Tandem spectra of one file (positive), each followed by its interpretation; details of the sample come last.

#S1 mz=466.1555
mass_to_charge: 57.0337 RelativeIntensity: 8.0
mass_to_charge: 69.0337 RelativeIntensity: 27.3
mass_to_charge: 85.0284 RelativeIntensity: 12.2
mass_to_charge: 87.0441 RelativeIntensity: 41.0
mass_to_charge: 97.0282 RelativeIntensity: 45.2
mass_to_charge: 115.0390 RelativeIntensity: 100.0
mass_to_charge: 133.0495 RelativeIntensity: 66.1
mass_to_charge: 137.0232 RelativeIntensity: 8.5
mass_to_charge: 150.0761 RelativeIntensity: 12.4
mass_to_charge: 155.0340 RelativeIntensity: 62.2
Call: Ion C18H28NO13+, likely [M+NH4]+ of C18H24O13; structure open. RT = 1.1 min.
Fragment ions: 57.0337 C3H5O+; 69.0337 C4H5O+; 85.0284 C4H5O2+; 87.0441 C4H7O2+; 97.0282 C5H5O2+; 115.0390 C5H7O3+; 133.0495 C5H9O4+; 137.0232 C7H5O3+; 150.0761 C5H12NO4+; 155.0340 C7H7O4+
Ranked candidates for C18H24O13 [M+NH4]+: 0.13 O=C(OC1OC(COC2OCC(O)(CO)C2O)C(O)C(O)C1O)c1ccc(O)c(O)c1; 0.04 O=C(O)c1ccc(O)c(OC2OC(COC3OCC(O)(CO)C3O)C(O)C(O)C2O)c1 (in silico); 0.04 O=C(O)c1ccc(OC2OC(COC3OCC(O)(CO)C3O)C(O)C(O)C2O)c(O)c1 (in silico); 0.79 something else

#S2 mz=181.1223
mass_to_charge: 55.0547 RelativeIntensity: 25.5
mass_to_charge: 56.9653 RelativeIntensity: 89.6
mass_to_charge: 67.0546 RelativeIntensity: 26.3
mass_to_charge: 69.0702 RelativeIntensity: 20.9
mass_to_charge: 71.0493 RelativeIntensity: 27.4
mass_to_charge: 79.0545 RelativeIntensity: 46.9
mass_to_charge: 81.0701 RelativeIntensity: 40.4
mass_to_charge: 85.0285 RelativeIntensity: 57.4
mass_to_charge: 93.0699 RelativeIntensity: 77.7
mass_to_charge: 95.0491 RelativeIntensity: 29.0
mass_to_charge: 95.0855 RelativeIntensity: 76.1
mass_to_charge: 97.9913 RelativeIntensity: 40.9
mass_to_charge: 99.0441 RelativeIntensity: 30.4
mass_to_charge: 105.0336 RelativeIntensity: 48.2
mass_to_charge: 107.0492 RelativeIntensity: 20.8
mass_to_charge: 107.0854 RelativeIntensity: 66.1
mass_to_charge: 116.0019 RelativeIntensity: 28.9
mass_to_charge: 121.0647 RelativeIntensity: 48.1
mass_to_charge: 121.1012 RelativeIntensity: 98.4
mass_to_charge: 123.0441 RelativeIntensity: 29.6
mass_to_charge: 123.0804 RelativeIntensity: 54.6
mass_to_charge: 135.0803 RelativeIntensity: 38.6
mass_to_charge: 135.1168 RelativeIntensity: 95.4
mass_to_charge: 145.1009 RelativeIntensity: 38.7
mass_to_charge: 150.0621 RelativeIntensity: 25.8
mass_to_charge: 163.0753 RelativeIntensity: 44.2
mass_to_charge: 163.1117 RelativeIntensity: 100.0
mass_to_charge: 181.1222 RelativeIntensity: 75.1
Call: [M+H]+ of C11H16O2. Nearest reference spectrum Dihydroactinidiolide, CC1(C)CCCC2(C)OC(=O)C=C12; the fit is partial, so an isomer is as likely. Class: Organoheterocyclic compounds / Benzofurans. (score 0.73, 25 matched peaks). RT = 2.7 min.
Fragment ions: 55.0547 C4H7+; 67.0546 C5H7+; 69.0702 C5H9+; 79.0545 C6H7+; 81.0701 C6H9+; 93.0699 C7H9+ (C4H8O2 lost); 95.0491 C6H7O+ (C5H10O lost); 95.0855 C7H11+ (C4H6O2 lost); 107.0492 C7H7O+ (C4H10O lost); 107.0854 C8H11+ (C3H6O2 lost); 121.0647 C8H9O+ (C3H8O lost); 121.1012 C9H13+ (C2H4O2 lost); 123.0804 C8H11O+ (C3H6O lost); 135.1168 C10H15+ (CH2O2 lost); 145.1009 C11H13+ (2 H2O lost); 163.1117 C11H15O+ (H2O lost); 181.1222 C11H17O2+ precursor

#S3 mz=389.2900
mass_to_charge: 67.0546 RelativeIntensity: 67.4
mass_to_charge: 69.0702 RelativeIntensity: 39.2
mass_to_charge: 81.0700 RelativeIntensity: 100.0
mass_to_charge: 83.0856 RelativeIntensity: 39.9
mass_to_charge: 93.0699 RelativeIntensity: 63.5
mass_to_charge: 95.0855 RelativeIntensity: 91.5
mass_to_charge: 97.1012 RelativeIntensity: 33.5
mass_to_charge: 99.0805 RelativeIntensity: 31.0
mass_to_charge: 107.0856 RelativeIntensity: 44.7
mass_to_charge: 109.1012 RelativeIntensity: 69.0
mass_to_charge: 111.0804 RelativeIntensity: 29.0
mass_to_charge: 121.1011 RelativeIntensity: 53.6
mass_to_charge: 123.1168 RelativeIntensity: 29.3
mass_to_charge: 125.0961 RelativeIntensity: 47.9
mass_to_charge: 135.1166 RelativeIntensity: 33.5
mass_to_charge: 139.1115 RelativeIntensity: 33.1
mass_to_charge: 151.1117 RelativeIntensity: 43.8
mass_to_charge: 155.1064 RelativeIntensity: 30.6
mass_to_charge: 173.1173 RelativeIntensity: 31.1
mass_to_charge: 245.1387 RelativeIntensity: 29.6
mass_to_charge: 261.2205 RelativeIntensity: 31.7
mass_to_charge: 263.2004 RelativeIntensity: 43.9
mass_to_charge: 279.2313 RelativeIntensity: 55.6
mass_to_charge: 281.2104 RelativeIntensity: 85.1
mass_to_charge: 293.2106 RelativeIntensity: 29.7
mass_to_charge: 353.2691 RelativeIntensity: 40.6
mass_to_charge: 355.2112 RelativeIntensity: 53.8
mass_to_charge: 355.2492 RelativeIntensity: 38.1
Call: Composition C21H41O6+; not identified further. This ion alone may not settle the call. RT = 3.5 min.
Fragment ions: 67.0546 C5H7+; 69.0702 C5H9+; 81.0700 C6H9+; 83.0856 C6H11+; 93.0699 C7H9+; 95.0855 C7H11+; 97.1012 C7H13+; 99.0805 C6H11O+; 107.0856 C8H11+; 109.1012 C8H13+; 111.0804 C7H11O+; 121.1011 C9H13+; 123.1168 C9H15+; 125.0961 C8H13O+; 135.1166 C10H15+; 139.1115 C9H15O+; 151.1117 C10H15O+; 155.1064 C9H15O2+; 173.1173 C9H17O3+; 245.1387 C12H21O5+; 261.2205 C18H29O+; 279.2313 C18H31O2+; 293.2106 C18H29O3+ (C3H12O3 lost); 353.2691 C21H37O4+ (2 H2O lost); 355.2492 C20H35O5+ (CH6O lost)

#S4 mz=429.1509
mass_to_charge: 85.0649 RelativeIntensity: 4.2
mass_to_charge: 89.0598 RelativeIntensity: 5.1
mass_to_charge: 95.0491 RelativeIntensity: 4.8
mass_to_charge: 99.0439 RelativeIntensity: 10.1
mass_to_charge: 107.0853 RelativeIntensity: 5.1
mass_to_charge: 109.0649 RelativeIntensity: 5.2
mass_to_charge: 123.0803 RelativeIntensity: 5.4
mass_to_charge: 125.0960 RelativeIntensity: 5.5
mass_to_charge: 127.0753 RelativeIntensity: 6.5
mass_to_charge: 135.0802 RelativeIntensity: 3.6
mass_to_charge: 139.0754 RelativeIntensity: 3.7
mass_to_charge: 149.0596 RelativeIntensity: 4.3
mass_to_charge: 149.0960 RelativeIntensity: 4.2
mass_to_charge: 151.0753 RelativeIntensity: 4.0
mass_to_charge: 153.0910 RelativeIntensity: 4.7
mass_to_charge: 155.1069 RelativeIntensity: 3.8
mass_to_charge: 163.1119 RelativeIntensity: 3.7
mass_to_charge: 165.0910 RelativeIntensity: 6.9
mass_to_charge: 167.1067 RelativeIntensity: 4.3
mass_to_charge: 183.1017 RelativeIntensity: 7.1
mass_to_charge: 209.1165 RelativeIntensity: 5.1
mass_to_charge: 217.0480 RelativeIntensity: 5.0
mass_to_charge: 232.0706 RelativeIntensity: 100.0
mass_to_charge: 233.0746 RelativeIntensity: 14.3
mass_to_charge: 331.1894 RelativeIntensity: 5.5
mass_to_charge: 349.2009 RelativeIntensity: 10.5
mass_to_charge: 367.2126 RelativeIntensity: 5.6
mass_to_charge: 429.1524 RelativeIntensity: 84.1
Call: Ion C21H26NaO8+, likely [M+Na]+ of C21H26O8; structure open. RT = 2.4 min.
Fragment ions: 85.0649 C5H9O+; 89.0598 C4H9O2+; 95.0491 C6H7O+; 99.0439 C5H7O2+; 107.0853 C8H11+; 109.0649 C7H9O+; 123.0803 C8H11O+; 125.0960 C8H13O+; 127.0753 C7H11O2+; 149.0596 C9H9O2+; 149.0960 C10H13O+; 153.0910 C9H13O2+; 165.0910 C10H13O2+; 167.1067 C10H15O2+; 183.1017 C10H15O3+; 209.1165 C12H17O3+; 217.0480 C10H10NaO4+; 232.0706 C11H13NaO4+•; 429.1524 C21H26NaO8+ precursor
Ranked candidates for C21H26O8 [M+Na]+: 0.15 COc1cc(C(O)C(CO)Oc2c(OC)cc(C=CCO)cc2OC)ccc1O; 0.85 something else

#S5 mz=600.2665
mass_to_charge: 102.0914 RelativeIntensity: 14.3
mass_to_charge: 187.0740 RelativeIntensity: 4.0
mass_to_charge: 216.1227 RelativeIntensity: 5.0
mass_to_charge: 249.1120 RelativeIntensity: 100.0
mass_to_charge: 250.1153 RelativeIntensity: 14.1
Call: Composition C28H42NO13+; not identified further. Class: Lignan glycosides. RT = 1.9 min.
Fragment ions: 216.1227 C10H18NO4+; 249.1120 C14H17O4+

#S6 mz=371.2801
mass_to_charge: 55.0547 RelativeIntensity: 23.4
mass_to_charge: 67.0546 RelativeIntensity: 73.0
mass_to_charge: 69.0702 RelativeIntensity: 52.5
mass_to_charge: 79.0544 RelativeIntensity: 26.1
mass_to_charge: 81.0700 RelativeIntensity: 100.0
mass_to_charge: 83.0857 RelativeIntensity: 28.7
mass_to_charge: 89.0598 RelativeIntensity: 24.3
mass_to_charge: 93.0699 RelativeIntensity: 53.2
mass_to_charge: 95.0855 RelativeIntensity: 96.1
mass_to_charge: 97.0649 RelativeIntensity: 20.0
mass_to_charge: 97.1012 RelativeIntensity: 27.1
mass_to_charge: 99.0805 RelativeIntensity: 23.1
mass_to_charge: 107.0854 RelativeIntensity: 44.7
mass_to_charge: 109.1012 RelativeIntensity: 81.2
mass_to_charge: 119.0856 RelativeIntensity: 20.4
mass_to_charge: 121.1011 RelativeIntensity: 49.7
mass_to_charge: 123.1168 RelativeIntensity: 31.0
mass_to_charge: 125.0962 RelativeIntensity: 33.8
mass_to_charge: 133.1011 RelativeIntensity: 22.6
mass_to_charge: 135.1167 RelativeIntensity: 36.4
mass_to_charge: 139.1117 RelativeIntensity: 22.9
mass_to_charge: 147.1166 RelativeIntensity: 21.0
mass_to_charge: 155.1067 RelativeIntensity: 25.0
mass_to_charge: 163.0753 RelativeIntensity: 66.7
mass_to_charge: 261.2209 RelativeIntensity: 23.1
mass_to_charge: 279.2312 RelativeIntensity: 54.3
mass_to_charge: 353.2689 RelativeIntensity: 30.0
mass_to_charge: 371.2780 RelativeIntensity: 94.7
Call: Composition C21H39O5+; not identified further. RT = 3.5 min.
Fragment ions: 55.0547 C4H7+; 67.0546 C5H7+; 69.0702 C5H9+; 79.0544 C6H7+; 81.0700 C6H9+; 83.0857 C6H11+; 93.0699 C7H9+; 95.0855 C7H11+; 97.0649 C6H9O+; 97.1012 C7H13+; 99.0805 C6H11O+; 107.0854 C8H11+; 109.1012 C8H13+; 119.0856 C9H11+; 121.1011 C9H13+; 123.1168 C9H15+; 125.0962 C8H13O+; 133.1011 C10H13+; 135.1167 C10H15+; 139.1117 C9H15O+; 147.1166 C11H15+; 155.1067 C9H15O2+; 163.0753 C10H11O2+; 261.2209 C18H29O+; 279.2312 C18H31O2+ (C3H8O3 lost); 353.2689 C21H37O4+ (H2O lost); 371.2780 C21H39O5+ precursor

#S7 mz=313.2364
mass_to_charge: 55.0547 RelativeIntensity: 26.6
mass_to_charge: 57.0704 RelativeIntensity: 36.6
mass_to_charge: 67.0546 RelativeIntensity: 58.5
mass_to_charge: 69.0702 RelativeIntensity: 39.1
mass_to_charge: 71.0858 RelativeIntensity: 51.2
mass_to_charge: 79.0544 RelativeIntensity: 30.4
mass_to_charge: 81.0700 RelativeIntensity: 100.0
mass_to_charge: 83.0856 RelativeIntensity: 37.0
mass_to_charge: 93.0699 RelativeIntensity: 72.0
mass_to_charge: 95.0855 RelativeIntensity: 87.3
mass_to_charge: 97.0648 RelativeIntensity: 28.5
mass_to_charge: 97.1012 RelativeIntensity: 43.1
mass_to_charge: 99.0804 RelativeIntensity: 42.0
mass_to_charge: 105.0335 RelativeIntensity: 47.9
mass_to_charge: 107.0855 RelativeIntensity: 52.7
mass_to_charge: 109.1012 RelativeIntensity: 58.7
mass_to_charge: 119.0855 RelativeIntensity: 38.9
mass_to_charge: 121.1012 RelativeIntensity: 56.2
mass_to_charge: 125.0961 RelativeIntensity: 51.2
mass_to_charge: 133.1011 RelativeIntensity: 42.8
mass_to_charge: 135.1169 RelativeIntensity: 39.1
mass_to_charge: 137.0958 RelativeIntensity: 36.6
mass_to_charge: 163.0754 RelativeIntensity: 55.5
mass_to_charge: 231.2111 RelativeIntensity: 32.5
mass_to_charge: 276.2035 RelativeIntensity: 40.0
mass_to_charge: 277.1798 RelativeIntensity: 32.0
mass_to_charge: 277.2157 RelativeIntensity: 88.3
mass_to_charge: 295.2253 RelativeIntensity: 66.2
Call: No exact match. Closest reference: Protolichesterinic acid, C=C1C(=O)OC(CCCCCCCCCCCCC)C1C(=O)O ([M+H]+ 325.2373), shifted by -12.0000 (-C). Formula C18H32O4, [M+H]+. The link is tentative. RT = 3.4 min.
Fragment ions: 55.0547 C4H7+; 57.0704 C4H9+; 67.0546 C5H7+; 69.0702 C5H9+; 71.0858 C5H11+; 79.0544 C6H7+; 81.0700 C6H9+; 83.0856 C6H11+; 93.0699 C7H9+; 95.0855 C7H11+; 97.0648 C6H9O+; 97.1012 C7H13+; 107.0855 C8H11+; 109.1012 C8H13+; 119.0855 C9H11+; 121.1012 C9H13+; 133.1011 C10H13+; 135.1169 C10H15+; 137.0958 C9H13O+; 163.0754 C10H11O2+; 231.2111 C17H27+ (CH6O4 lost); 277.2157 C18H29O2+ (2 H2O lost); 295.2253 C18H31O3+ (H2O lost)

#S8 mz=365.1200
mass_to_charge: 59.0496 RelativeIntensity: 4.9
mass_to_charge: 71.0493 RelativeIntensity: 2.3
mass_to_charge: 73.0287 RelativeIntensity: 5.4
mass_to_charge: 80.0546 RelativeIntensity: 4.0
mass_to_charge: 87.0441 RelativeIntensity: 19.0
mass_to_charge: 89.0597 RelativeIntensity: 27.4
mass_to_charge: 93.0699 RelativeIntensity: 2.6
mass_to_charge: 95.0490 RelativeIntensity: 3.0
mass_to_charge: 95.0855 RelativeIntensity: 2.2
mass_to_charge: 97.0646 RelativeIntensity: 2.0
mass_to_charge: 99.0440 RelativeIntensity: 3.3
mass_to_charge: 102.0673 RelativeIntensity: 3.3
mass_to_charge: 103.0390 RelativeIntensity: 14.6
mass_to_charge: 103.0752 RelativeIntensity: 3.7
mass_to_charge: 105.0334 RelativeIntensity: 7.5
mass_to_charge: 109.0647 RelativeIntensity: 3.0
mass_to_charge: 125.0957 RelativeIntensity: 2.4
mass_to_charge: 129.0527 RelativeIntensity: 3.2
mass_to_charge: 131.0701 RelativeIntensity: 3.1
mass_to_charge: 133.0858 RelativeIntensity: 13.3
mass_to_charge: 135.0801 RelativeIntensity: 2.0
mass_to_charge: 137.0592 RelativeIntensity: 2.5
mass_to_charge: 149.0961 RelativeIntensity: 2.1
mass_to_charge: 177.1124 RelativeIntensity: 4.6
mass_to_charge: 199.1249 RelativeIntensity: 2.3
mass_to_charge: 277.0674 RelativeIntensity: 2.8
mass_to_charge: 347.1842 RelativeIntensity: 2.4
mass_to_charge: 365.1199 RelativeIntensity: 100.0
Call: Ion C16H22NaO8+, likely [M+Na]+ of C16H22O8; structure open. Class: Benzene and substituted derivatives. RT = 2.2 min.
Fragment ions: 59.0496 C3H7O+; 71.0493 C4H7O+; 73.0287 C3H5O2+; 87.0441 C4H7O2+; 89.0597 C4H9O2+; 93.0699 C7H9+; 95.0490 C6H7O+; 95.0855 C7H11+; 97.0646 C6H9O+; 99.0440 C5H7O2+; 103.0390 C4H7O3+; 103.0752 C5H11O2+; 105.0334 C7H5O+; 109.0647 C7H9O+; 125.0957 C8H13O+; 129.0527 C4H10NaO3+; 131.0701 C6H11O3+; 133.0858 C6H13O3+; 135.0801 C9H11O+; 137.0592 C8H9O2+; 149.0961 C10H13O+; 177.1124 C8H17O4+; 277.0674 C12H14NaO6+ (C4H8O2 lost); 365.1199 C16H22NaO8+ precursor

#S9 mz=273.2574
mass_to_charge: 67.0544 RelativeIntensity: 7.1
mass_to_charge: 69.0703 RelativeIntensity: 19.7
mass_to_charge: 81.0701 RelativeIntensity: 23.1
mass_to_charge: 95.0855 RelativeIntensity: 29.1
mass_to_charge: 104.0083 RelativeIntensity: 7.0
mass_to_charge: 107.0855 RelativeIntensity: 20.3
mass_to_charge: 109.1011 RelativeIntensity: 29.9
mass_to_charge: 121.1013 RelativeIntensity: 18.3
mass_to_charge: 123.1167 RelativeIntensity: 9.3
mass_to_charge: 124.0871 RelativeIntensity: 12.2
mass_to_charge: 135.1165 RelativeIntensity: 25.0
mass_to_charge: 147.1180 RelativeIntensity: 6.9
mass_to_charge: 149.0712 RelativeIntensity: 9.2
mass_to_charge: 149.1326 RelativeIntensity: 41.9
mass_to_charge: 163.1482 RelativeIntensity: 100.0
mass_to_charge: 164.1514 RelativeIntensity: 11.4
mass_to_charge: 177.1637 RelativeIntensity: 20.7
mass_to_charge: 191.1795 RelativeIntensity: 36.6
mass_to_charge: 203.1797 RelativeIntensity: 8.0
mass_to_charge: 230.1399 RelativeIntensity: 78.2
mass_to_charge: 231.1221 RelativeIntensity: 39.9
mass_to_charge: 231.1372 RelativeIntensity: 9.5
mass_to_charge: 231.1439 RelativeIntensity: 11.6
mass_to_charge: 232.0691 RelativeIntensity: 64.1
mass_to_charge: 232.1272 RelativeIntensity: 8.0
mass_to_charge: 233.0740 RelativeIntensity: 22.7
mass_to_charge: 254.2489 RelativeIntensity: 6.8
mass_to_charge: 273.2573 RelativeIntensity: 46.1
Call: Composition C20H33+; not identified further. RT = 5.3 min.
Fragment ions: 67.0544 C5H7+; 69.0703 C5H9+; 81.0701 C6H9+; 95.0855 C7H11+; 107.0855 C8H11+; 109.1011 C8H13+; 121.1013 C9H13+; 123.1167 C9H15+; 135.1165 C10H15+; 149.1326 C11H17+; 163.1482 C12H19+; 177.1637 C13H21+ (C7H12 lost); 191.1795 C14H23+ (C6H10 lost); 203.1797 C15H23+ (C5H10 lost); 273.2573 C20H33+ precursor

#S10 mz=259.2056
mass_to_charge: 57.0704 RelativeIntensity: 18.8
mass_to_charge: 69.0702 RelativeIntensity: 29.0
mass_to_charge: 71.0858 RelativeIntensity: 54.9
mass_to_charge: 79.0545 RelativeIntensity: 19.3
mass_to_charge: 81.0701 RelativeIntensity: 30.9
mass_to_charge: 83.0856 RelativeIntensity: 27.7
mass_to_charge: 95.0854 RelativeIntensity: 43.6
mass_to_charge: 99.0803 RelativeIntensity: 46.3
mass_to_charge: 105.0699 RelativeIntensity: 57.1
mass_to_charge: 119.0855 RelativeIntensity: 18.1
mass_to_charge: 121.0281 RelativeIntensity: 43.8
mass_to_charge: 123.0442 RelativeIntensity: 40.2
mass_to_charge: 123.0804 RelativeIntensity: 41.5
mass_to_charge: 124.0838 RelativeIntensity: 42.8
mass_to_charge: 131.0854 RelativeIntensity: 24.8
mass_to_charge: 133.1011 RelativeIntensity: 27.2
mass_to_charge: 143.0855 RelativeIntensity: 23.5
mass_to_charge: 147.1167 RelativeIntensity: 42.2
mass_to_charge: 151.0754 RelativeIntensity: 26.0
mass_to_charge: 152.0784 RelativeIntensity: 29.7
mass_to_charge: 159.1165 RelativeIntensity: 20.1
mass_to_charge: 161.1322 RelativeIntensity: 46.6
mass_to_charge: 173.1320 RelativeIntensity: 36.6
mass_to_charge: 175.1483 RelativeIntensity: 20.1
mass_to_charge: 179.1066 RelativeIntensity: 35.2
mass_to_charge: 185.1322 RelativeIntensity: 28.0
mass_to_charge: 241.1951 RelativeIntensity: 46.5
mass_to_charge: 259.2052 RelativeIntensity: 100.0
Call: Composition C18H27O+; not identified further. RT = 3.7 min.
Fragment ions: 57.0704 C4H9+; 69.0702 C5H9+; 71.0858 C5H11+; 79.0545 C6H7+; 81.0701 C6H9+; 83.0856 C6H11+; 95.0854 C7H11+; 99.0803 C6H11O+; 105.0699 C8H9+; 119.0855 C9H11+; 123.0804 C8H11O+; 131.0854 C10H11+; 133.1011 C10H13+; 143.0855 C11H11+; 147.1167 C11H15+; 159.1165 C12H15+; 161.1322 C12H17+ (C6H10O lost); 173.1320 C13H17+ (C5H10O lost); 175.1483 C13H19+ (C5H8O lost); 185.1322 C14H17+ (C4H10O lost); 241.1951 C18H25+ (H2O lost); 259.2052 C18H27O+ precursor

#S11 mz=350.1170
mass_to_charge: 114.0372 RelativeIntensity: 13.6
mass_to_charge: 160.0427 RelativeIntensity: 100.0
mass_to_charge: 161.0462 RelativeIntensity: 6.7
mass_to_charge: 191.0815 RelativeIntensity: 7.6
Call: Ion C16H20N3O4S+, likely [M+H]+ of C16H19N3O4S; structure open. RT = 2.2 min.
Fragment ions: 114.0372 C5H8NS+; 160.0427 C6H10NO2S+; 191.0815 C10H11N2O2+
Ranked candidates for C16H19N3O4S [M+H]+: 0.30 Ampicillin, CC1(C)SC2C(NC(=O)C(N)c3ccccc3)C(=O)N2C1C(=O)O; 0.13 CC1(C)SC(C2NC(=O)C(c3ccccc3)NC2=O)NC1C(=O)O; 0.57 something else

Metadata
Organism or sample type: Homo sapiens
MS platform: Q Exactive
Extract: ethanol-water (9:1)
Time: day 1
Method: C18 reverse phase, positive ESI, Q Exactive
Material: oral cavity swab
